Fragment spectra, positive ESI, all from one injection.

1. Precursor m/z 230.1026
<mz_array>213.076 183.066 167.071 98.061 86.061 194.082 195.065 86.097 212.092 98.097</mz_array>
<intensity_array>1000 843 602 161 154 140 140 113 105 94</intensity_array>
<assignment>"C10H13O5+ (NH3 lost)" "C9H11O4+ (CH5NO lost)" "C9H11O3+ (CH5NO2 lost)" "C5H8NO+" "C4H8NO+" "C10H12NO3+ (2 H2O lost)" "C10H11O4+ (H2O + NH3 lost)" "C5H12N+" "C10H14NO4+ (H2O lost)" "C6H12N+"</assignment>
The ion is C10H16NO5+. Eluted at 5.3 min.

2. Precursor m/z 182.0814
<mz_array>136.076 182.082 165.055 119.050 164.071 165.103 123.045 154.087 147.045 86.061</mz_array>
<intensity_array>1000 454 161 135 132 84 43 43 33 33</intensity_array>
<assignment>"C8H10NO+ (CH2O2 lost)" "precursor" "C9H9O3+ (NH3 lost)" "C8H7O+ (CH5NO2 lost)" "C9H10NO2+ (H2O lost)" "" "C7H7O2+ (C2H5NO lost)" "C8H12NO2+ (CO lost)" "" ""</assignment>
The ion is C9H12NO3+. Likely class: Carboxylic acids and derivatives. Eluted at 5.3 min.

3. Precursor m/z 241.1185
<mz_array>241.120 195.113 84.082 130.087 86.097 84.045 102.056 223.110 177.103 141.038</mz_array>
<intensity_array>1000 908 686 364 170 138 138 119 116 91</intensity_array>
<assignment>"precursor" "C10H15N2O2+ (CH2O2 lost)" "C5H10N+" "C6H12NO2+" "C5H12N+" "C4H6NO+" "C4H8NO2+" "" "C10H13N2O+ (CH2O2 + H2O lost)" ""</assignment>
The ion is C11H17N2O4+. Likely class: Carboxylic acids and derivatives. Eluted at 5.3 min.

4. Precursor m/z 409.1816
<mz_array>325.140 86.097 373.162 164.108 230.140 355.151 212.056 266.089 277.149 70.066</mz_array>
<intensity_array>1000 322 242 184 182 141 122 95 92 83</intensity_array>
<assignment>"C15H21N2O6+ (CH8O4 lost)" "C5H12N+" "C16H25N2O8+ (2 H2O lost)" "C10H14NO+" "C11H20NO4+" "C16H23N2O7+ (3 H2O lost)" "C9H10NO5+" "C9H16NO8+" "" "C4H8N+"</assignment>
Likely formula C16H28N2O10 ([M+H]+, ion C16H29N2O10+). Likely class: Carboxylic acids and derivatives. Eluted at 5.3 min.
Possible structures for C16H28N2O10 [M+H]+ (probability): N-(1-deoxyfructos-1-yl)-isoleucyl-aspartate, CCC(C)C(NCC1(O)OCC(O)C(O)C1O)C(=O)NC(CC(=O)O)C(=O)O 24%; CC(C)CC(NCC(=O)C(O)C(O)C(O)CO)C(=O)NC(CC(=O)O)C(=O)O (in silico) 4%; other 72%

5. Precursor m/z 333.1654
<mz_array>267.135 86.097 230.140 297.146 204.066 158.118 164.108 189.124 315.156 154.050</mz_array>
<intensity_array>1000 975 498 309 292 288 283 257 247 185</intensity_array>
<assignment>"C13H19N2O4+ (CH6O3 lost)" "C5H12N+" "C11H20NO4+" "C14H21N2O5+ (2 H2O lost)" "C11H10NO3+" "C8H16NO2+" "C10H14NO+" "C8H17N2O3+" "C14H23N2O6+ (H2O lost)" "C7H8NO3+"</assignment>
The ion is C14H25N2O7+. Likely class: Carboxylic acids and derivatives. Eluted at 5.4 min.

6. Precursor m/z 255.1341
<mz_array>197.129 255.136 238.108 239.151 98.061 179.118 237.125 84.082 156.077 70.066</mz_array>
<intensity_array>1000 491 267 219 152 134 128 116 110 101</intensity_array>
<assignment>"C10H17N2O2+ (C2H2O2 lost)" "precursor" "C12H16NO4+ (NH3 lost)" "" "C5H8NO+" "C10H15N2O+ (C2H4O3 lost)" "C12H17N2O3+ (H2O lost)" "C5H10N+" "" "C4H8N+"</assignment>
The ion is C12H19N2O4+. Eluted at 5.4 min.

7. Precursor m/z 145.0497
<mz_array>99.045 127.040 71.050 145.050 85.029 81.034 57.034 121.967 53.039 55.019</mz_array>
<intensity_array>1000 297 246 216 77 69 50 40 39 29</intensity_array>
<assignment>"C5H7O2+ (CH2O2 lost)" "C6H7O3+ (H2O lost)" "C4H7O+ (C2H2O3 lost)" "precursor" "C4H5O2+ (C2H4O2 lost)" "C5H5O+ (CH2O2 + H2O lost)" "C3H5O+ (C3H4O3 lost)" "" "" ""</assignment>
The ion is C6H9O4+. Eluted at 5.4 min.

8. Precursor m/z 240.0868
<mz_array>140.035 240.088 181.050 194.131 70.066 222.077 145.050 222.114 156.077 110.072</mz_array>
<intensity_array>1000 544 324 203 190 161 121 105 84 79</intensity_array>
<assignment>"C6H6NO3+" "precursor" "C9H9O4+ (C2H5NO lost)" "" "C4H8N+" "C11H12NO4+ (H2O lost)" "C6H9O4+ (C5H5NO lost)" "" "" ""</assignment>
The ion is C11H14NO5+. Eluted at 5.4 min.

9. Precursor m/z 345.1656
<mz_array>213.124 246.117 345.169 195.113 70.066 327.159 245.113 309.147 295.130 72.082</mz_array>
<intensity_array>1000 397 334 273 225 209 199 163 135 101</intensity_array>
<assignment>"C10H17N2O3+" "" "precursor" "C10H15N2O2+" "C4H8N+" "" "" "" "C14H19N2O5+ (CH6O2 lost)" "C4H10N+"</assignment>
The ion is C15H25N2O7+. This ion alone may not settle the call. Eluted at 5.4 min.

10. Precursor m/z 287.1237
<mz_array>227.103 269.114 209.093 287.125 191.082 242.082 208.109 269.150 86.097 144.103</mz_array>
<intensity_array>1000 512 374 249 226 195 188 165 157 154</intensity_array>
<assignment>"C10H15N2O4+ (C2H4O2 lost)" "C12H17N2O5+ (H2O lost)" "C10H13N2O3+ (C2H6O3 lost)" "precursor" "C10H11N2O2+ (C2H8O4 lost)" "" "" "" "C5H12N+" "C7H14NO2+"</assignment>
The ion is C12H19N2O6+. Eluted at 5.5 min.

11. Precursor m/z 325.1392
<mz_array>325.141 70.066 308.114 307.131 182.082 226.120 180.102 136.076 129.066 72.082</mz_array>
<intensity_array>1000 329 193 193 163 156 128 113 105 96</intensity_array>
<assignment>"precursor" "C4H8N+" "C15H18NO6+ (NH3 lost)" "C15H19N2O5+ (H2O lost)" "C9H12NO3+" "" "C10H14NO2+" "C8H10NO+" "C5H9N2O2+" "C4H10N+"</assignment>
Ion formula probably C15H21N2O6+. Eluted at 5.5 min.

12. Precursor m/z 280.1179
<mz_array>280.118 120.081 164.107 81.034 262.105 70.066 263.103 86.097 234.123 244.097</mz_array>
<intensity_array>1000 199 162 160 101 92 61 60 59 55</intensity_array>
<assignment>"precursor" "C8H10N+" "C10H14NO+" "C5H5O+" "" "C4H8N+" "" "C5H12N+" "" "C14H14NO3+ (2 H2O lost)"</assignment>
Ion formula probably C14H18NO5+. Eluted at 5.5 min.

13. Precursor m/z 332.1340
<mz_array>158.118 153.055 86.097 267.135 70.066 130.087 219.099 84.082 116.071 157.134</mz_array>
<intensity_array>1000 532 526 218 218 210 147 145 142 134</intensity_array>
<assignment>"C8H16NO2+" "C8H9O3+" "C5H12N+" "" "C4H8N+" "C6H12NO2+" "" "C5H10N+" "C5H10NO2+" ""</assignment>
Ion formula probably C14H22NO8+. Eluted at 5.5 min.

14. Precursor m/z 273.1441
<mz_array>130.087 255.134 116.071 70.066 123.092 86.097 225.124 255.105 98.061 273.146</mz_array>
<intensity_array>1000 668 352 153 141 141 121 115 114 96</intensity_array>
<assignment>"C6H12NO2+" "C12H19N2O4+ (H2O lost)" "C5H10NO2+" "C4H8N+" "C7H11N2+" "C5H12N+" "C11H17N2O3+ (CH4O2 lost)" "" "C5H8NO+" "precursor"</assignment>
Likely formula C12H20N2O5 ([M+H]+, ion C12H21N2O5+). Likely class: Carboxylic acids and derivatives. Eluted at 5.5 min.

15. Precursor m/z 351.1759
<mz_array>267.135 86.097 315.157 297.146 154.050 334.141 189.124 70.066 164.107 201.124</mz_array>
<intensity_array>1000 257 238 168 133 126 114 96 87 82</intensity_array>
<assignment>"C13H19N2O4+ (CH8O4 lost)" "C5H12N+" "C14H23N2O6+ (2 H2O lost)" "C14H21N2O5+ (3 H2O lost)" "C7H8NO3+" "" "C8H17N2O3+" "C4H8N+" "C10H14NO+" "C9H17N2O3+"</assignment>
Likely formula C14H26N2O8 ([M+H]+, ion C14H27N2O8+). Likely class: Carboxylic acids and derivatives. Eluted at 5.5 min.
Possible structures for C14H26N2O8 [M+H]+ (probability): CC(C)CC(NCC(=O)C(O)C(O)C(O)CO)C(=O)NCC(=O)O (in silico) 10%; CC(C)CC(NC(C=O)C(O)C(O)C(O)CO)C(=O)NCC(=O)O (in silico) 3%; other 87%

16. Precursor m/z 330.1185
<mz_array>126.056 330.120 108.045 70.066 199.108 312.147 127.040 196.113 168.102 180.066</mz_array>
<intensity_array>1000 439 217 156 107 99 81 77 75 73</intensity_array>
<assignment>"C6H8NO2+" "precursor" "C6H6NO+" "C4H8N+" "" "" "C6H7O3+" "" "C9H14NO2+" "C9H10NO3+"</assignment>
Likely formula C14H19NO8 ([M+H]+, ion C14H20NO8+). Eluted at 5.5 min.

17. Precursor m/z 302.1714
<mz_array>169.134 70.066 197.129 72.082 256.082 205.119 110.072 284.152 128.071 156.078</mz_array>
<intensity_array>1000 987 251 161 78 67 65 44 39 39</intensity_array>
<assignment>"C9H17N2O+" "C4H8N+" "C10H17N2O2+" "C4H10N+" "" "C8H17N2O4+ (C5H7NO lost)" "C5H8N3+" "" "" ""</assignment>
Likely formula C13H23N3O5 ([M+H]+, ion C13H24N3O5+). Likely class: Polypeptides. Eluted at 5.6 min.
Possible structures for C13H23N3O5 [M+H]+ (probability): Pro-Val-Ser, CC(C)C(NC(=O)C1CCCN1)C(=O)NC(CO)C(=O)O 50%; other 50%

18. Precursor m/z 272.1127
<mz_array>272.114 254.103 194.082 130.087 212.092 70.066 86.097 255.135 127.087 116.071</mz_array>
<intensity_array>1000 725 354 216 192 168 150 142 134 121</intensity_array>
<assignment>"precursor" "C12H16NO5+ (H2O lost)" "C10H12NO3+ (C2H6O3 lost)" "C6H12NO2+" "C10H14NO4+ (C2H4O2 lost)" "C4H8N+" "C5H12N+" "" "" "C5H10NO2+"</assignment>
The ion is C12H18NO6+. Eluted at 5.6 min.

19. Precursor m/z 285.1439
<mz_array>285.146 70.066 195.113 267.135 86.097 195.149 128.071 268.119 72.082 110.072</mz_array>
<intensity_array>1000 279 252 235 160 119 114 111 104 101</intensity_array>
<assignment>"precursor" "C4H8N+" "C10H15N2O2+ (C3H6O3 lost)" "C13H19N2O4+ (H2O lost)" "C5H12N+" "" "C6H10NO2+" "C13H18NO5+ (NH3 lost)" "C4H10N+" ""</assignment>
Ion formula probably C13H21N2O5+. Eluted at 5.6 min.

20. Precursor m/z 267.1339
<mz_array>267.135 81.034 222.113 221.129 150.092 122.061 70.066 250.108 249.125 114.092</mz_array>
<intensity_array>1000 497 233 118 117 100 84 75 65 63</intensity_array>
<assignment>"precursor" "C5H5O+" "C12H16NO3+ (CH3NO lost)" "C12H17N2O2+ (CH2O2 lost)" "C9H12NO+" "C7H8NO+" "C4H8N+" "C13H16NO4+ (NH3 lost)" "C13H17N2O3+ (H2O lost)" "C6H12NO+"</assignment>
Likely formula C13H18N2O4 ([M+H]+, ion C13H19N2O4+). Eluted at 5.7 min.

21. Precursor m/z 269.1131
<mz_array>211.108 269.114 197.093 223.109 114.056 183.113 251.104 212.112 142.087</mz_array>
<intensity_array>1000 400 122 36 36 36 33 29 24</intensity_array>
<assignment>"C10H15N2O3+ (C2H2O2 lost)" "precursor" "C9H13N2O3+ (C3H4O2 lost)" "" "" "" "" "" ""</assignment>
The ion is C12H17N2O5+. Eluted at 5.7 min.

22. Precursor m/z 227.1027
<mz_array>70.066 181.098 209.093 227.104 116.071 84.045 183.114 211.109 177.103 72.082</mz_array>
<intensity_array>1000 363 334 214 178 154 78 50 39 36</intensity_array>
<assignment>"C4H8N+" "C9H13N2O2+ (CH2O2 lost)" "C10H13N2O3+ (H2O lost)" "precursor" "C5H10NO2+" "C4H6NO+" "C9H15N2O2+ (CO2 lost)" "" "" ""</assignment>
The ion is C10H15N2O4+. Likely class: Carboxylic acids and derivatives. Eluted at 5.7 min.

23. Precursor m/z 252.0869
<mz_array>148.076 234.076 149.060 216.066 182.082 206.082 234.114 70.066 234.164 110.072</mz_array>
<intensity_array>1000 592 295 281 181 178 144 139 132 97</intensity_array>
<assignment>"C9H10NO+" "" "C9H9O2+" "C12H10NO3+ (2 H2O lost)" "C9H12NO3+ (C3H2O2 lost)" "C11H12NO3+ (CH2O2 lost)" "" "C4H8N+" "" ""</assignment>
The ion is C12H14NO5+. Eluted at 5.7 min.

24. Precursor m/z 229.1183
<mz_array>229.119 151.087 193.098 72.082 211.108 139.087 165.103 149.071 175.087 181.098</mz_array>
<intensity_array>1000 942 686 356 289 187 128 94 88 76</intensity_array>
<assignment>"precursor" "C8H11N2O+ (C2H6O3 lost)" "C10H13N2O2+ (2 H2O lost)" "C4H10N+" "C10H15N2O3+ (H2O lost)" "C7H11N2O+ (C3H6O3 lost)" "C9H13N2O+ (CH2O2 + H2O lost)" "C8H9N2O+ (C2H8O3 lost)" "C10H11N2O+ (3 H2O lost)" "C9H13N2O2+ (CH4O2 lost)"</assignment>
The ion is C10H17N2O4+. Eluted at 5.7 min.

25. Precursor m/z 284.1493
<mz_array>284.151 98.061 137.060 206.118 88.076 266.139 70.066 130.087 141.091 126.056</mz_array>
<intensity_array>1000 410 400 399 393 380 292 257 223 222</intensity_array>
<assignment>"precursor" "C5H8NO+" "C8H9O2+" "C12H16NO2+ (C2H6O3 lost)" "C4H10NO+" "" "C4H8N+" "C6H12NO2+" "C8H13O2+" "C6H8NO2+"</assignment>
Likely formula C14H21NO5 ([M+H]+, ion C14H22NO5+). Eluted at 5.7 min.

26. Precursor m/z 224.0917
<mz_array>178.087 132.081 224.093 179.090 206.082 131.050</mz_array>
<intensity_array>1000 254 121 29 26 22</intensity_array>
<assignment>"C10H12NO2+ (CH2O2 lost)" "C9H10N+ (C2H4O4 lost)" "precursor" "" "" ""</assignment>
The ion is C11H14NO4+. Likely class: Carboxylic acids and derivatives. Eluted at 5.7 min.

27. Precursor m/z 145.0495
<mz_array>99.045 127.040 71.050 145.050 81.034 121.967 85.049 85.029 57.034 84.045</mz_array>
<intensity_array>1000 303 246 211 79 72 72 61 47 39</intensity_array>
<assignment>"C5H7O2+ (CH2O2 lost)" "C6H7O3+ (H2O lost)" "C4H7O+ (C2H2O3 lost)" "precursor" "C5H5O+ (CH2O2 + H2O lost)" "" "" "C4H5O2+ (C2H4O2 lost)" "C3H5O+ (C3H4O3 lost)" ""</assignment>
The ion is C6H9O4+. Eluted at 5.8 min.

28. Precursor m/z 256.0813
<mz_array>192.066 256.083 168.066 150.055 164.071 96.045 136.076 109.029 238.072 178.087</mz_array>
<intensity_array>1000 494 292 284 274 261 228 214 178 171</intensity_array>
<assignment>"C10H10NO3+ (CH2O2 + H2O lost)" "precursor" "C8H10NO3+ (C3H4O3 lost)" "C8H8NO2+" "C9H10NO2+ (C2H4O4 lost)" "C5H6NO+" "C8H10NO+" "C6H5O2+" "C11H12NO5+ (H2O lost)" "C10H12NO2+ (CH2O4 lost)"</assignment>
The ion is C11H14NO6+. Eluted at 5.8 min.

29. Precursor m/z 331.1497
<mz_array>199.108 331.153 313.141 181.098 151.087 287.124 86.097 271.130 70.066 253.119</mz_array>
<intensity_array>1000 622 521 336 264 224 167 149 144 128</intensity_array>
<assignment>"C9H15N2O3+" "precursor" "C14H21N2O6+ (H2O lost)" "C9H13N2O2+" "C8H11N2O+" "C12H19N2O6+ (C2H4O lost)" "C5H12N+" "C12H19N2O5+ (C2H4O2 lost)" "C4H8N+" "C12H17N2O4+ (C2H6O3 lost)"</assignment>
Likely formula C14H22N2O7 ([M+H]+, ion C14H23N2O7+). Eluted at 5.8 min.

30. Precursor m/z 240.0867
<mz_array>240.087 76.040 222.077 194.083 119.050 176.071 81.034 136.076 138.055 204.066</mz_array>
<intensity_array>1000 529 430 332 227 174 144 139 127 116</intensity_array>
<assignment>"precursor" "C2H6NO2+" "C11H12NO4+ (H2O lost)" "C10H12NO3+ (CH2O2 lost)" "C8H7O+" "C10H10NO2+ (CH2O2 + H2O lost)" "C5H5O+" "C8H10NO+" "C7H8NO2+" "C11H10NO3+ (2 H2O lost)"</assignment>
Likely formula C11H13NO5 ([M+H]+, ion C11H14NO5+). Eluted at 5.8 min.

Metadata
Source given for the study: cereal vinegar sediment (food)
Acquired on: Q Exactive HF-X
Run details: method: positive mode, HSS T3, Q Exactive HF-X; material: cereal vinegar sediment; extract: 80% methanol
Study: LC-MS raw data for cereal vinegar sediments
